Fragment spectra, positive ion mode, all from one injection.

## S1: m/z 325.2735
79.0546:6[C6H7+] 81.0701:19[C6H9+] 83.0857:24[C6H11+] 93.0701:7[C7H9+] 95.0856:18[C7H11+] 97.0648:5[C6H9O+] 97.1014:14[C7H13+] 107.0856:6[C8H11+] 108.8894:3 109.1011:12[C8H13+] 119.0488:5[C8H7O+] 121.1009:13[C9H13+] 135.1169:7[C10H15+] 139.1126:4[C9H15O+] 149.1324:4[C11H17+] 209.1173:5 237.1116:18 325.2730:100[C20H37O3+ precursor]
Interpretation: Composition C20H37O3+; not identified further. Class: Glycerolipids. Observed at 15.8 min.

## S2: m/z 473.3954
106.8526:1 130.0502:10[C5H8NO3+] 136.0750:2[C8H10NO+] 151.9720:2 158.0444:11[C6H8NO4+] 158.0813:3[C7H12NO3+] 186.1119:2[C9H16NO3+] 200.0917:7[C9H14NO4+] 214.1071:2[C10H16NO4+] 232.1180:23[C10H18NO5+] 254.3216:1 280.3000:1[C19H38N+] 294.3130:2 296.3314:16[C20H42N+] 397.3444:2[C23H45N2O3+ (loss of C3H8O2)] 423.3598:2[C25H47N2O3+ (loss of CH6O2)] 441.3689:24[C25H49N2O4+ (loss of CH4O)] 455.3840:10[C26H51N2O4+ (loss of H2O)] 473.3948:100[C26H53N2O5+ precursor]
Interpretation: Ion C26H53N2O5+, likely [M+H]+ of C26H52N2O5; structure open. Observed at 15.6 min.

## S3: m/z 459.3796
98.0964:1[C6H12N+] 103.0389:2[C4H7O3+] 128.0345:2[C5H6NO3+] 130.0499:5[C5H8NO3+] 158.0459:2 182.0807:3[C9H12NO3+] 200.0908:11[C9H14NO4+] 200.9491:1 218.1025:17[C9H16NO5+] 251.1714:1 296.3310:9[C20H42N+] 350.4177:1 361.1370:1 423.3583:2[C25H47N2O3+ (loss of 2 H2O)] 441.3690:26[C25H49N2O4+ (loss of H2O)] 459.3790:100[C25H51N2O5+ precursor]
Interpretation: Ion C25H51N2O5+, likely [M+H]+ of C25H50N2O5; structure open. Class: Carboxylic acids and derivatives. Observed at 15.6 min.

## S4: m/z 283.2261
81.0701:34[C6H9+] 83.0859:9[C6H11+] 85.1016:6[C6H13+] 92.1017:5 93.0699:24[C7H9+] 95.0856:34[C7H11+] 97.1017:8[C7H13+] 107.0857:24[C8H11+] 109.1012:28[C8H13+] 111.0806:7[C7H11O+] 121.1012:25[C9H13+] 123.1173:10[C9H15+] 135.1166:25[C10H15+] 149.1330:30[C11H17+] 152.0755:5 159.1169:9 167.1431:9[C11H19O+] 175.1497:5 215.1801:9[C16H23+ (loss of CH8O3)] 228.9688:6 233.1899:11[C16H25O+ (loss of CH6O2)] 251.2006:100[C16H27O2+ (loss of CH4O)] 283.2258:31[C17H31O3+ precursor]
Interpretation: Composition C17H31O3+; not identified further. Observed at 15.3 min.

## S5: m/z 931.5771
155.0103:3 164.1269:3 251.2363:3 275.2719:3 294.2806:5[C19H36NO+] 325.2737:100[C20H37O3+] 448.2803:23[C22H43NO6P+] 466.2927:22
Interpretation: Composition C44H89N2O14P2+; not identified further. Observed at 16.1 min.

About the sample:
Organism: Serratia plymuthica
MS platform: Q-Exactive
Preparation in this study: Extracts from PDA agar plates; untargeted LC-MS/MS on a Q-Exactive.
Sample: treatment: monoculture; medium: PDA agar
Project: Fusarium - Serratia Interaction
Accession: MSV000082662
